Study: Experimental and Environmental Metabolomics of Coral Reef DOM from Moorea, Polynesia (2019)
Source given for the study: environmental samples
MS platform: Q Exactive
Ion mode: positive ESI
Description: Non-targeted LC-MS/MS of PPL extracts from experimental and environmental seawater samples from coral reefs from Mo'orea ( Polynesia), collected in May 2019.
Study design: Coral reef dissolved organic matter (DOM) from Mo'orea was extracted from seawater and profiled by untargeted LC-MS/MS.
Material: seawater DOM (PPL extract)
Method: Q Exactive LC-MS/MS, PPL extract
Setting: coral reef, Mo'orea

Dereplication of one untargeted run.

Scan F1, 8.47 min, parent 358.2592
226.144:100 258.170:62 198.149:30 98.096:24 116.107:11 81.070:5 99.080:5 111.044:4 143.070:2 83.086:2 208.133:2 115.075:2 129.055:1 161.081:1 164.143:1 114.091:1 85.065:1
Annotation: Ion formula probably C19H36NO5+. Confidence 0.71.
Peaks:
  258.170 = C13H24NO4+
  226.144 = C12H20NO3+
  198.149 = C11H20NO2+
  116.107 = C6H14NO+
  111.044 = C6H7O2+
  99.080 = C6H11O+
  98.096 = C6H12N+
  81.070 = C6H9+

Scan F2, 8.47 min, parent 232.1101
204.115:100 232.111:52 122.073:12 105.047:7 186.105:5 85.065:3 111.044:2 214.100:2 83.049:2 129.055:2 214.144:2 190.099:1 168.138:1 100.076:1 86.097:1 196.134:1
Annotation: Composition C11H19ClNO2+; not identified further. Confidence 0.91.
Peaks:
  232.111 = C11H19ClNO2+ precursor
  204.115 = C10H19ClNO+ loss of CO
  186.105 = C10H17ClN+ loss of CH2O2
  122.073 = C5H13ClN+
  105.047 = C5H10Cl+

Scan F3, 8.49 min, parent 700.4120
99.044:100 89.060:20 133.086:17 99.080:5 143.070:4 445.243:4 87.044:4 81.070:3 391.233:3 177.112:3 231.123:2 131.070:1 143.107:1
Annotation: Likely formula C32H58O15 ([M+NH4]+, ion C32H62NO15+). Likely class: Carboxylic acids and derivatives. Confidence 0.99.
Peaks:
  143.070 = C7H11O3+
  133.086 = C6H13O3+
  99.080 = C6H11O+
  99.044 = C5H7O2+
  89.060 = C4H9O2+

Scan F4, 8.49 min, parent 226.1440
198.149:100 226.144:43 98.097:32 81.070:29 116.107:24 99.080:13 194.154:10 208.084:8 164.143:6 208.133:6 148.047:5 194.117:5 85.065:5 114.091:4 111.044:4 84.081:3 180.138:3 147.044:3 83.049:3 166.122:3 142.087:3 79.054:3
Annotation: Composition C12H20NO3+; not identified further. Confidence 1.00.
Peaks:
  226.144 = C12H20NO3+ precursor
  208.133 = C12H18NO2+ loss of H2O
  198.149 = C11H20NO2+ loss of CO
  194.117 = C11H16NO2+ loss of CH4O
  164.143 = C11H18N+ loss of CH2O3
  116.107 = C6H14NO+
  99.080 = C6H11O+
  98.097 = C6H12N+
  85.065 = C5H9O+
  81.070 = C6H9+

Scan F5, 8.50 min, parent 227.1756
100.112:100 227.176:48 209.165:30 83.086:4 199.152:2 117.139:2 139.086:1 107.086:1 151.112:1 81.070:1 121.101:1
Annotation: Composition C12H23N2O2+; not identified further. Confidence 1.00.
Peaks:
  227.176 = C12H23N2O2+ precursor
  209.165 = C12H21N2O+ loss of H2O
  100.112 = C6H14N+
  83.086 = C6H11+

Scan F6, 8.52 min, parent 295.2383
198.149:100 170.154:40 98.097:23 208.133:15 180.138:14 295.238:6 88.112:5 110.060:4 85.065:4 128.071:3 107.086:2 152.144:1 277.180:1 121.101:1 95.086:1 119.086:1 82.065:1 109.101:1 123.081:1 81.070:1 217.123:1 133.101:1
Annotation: Composition C17H31N2O2+; not identified further. Confidence 0.91.
Peaks:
  295.238 = C17H31N2O2+ precursor
  208.133 = C12H18NO2+ loss of C5H13N
  198.149 = C11H20NO2+ loss of C6H11N
  180.138 = C11H18NO+
  170.154 = C10H20NO+
  110.060 = C6H8NO+
  98.097 = C6H12N+
  88.112 = C5H14N+

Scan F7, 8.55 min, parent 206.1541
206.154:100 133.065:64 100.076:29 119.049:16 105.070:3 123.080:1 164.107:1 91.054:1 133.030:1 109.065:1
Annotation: Likely formula C13H19NO ([M+H]+, ion C13H20NO+). Likely class: Benzene and substituted derivatives. Confidence 0.99.
Peaks:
  206.154 = C13H20NO+ precursor
  133.065 = C9H9O+ loss of C4H11N
  119.049 = C8H7O+ loss of C5H13N
  100.076 = C5H10NO+

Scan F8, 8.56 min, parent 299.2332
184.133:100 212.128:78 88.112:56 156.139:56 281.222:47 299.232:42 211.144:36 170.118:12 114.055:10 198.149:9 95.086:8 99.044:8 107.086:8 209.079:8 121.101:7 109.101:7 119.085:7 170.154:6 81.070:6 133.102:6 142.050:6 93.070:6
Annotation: Likely formula C16H30N2O3 ([M+H]+, ion C16H31N2O3+). Confidence 0.96.
Peaks:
  299.232 = C16H31N2O3+ precursor
  281.222 = C16H29N2O2+ loss of H2O
  212.128 = C11H18NO3+ loss of C5H13N
  211.144 = C11H19N2O2+ loss of C5H12O
  198.149 = C11H20NO2+
  184.133 = C10H18NO2+
  170.154 = C10H20NO+
  170.118 = C9H16NO2+
  156.139 = C9H18NO+
  142.050 = C6H8NO3+
  133.102 = C10H13+
  121.101 = C9H13+
  119.085 = C9H11+
  114.055 = C5H8NO2+
  109.101 = C8H13+
  107.086 = C8H11+
  99.044 = C5H7O2+
  95.086 = C7H11+
  93.070 = C7H9+
  88.112 = C5H14N+
  81.070 = C6H9+
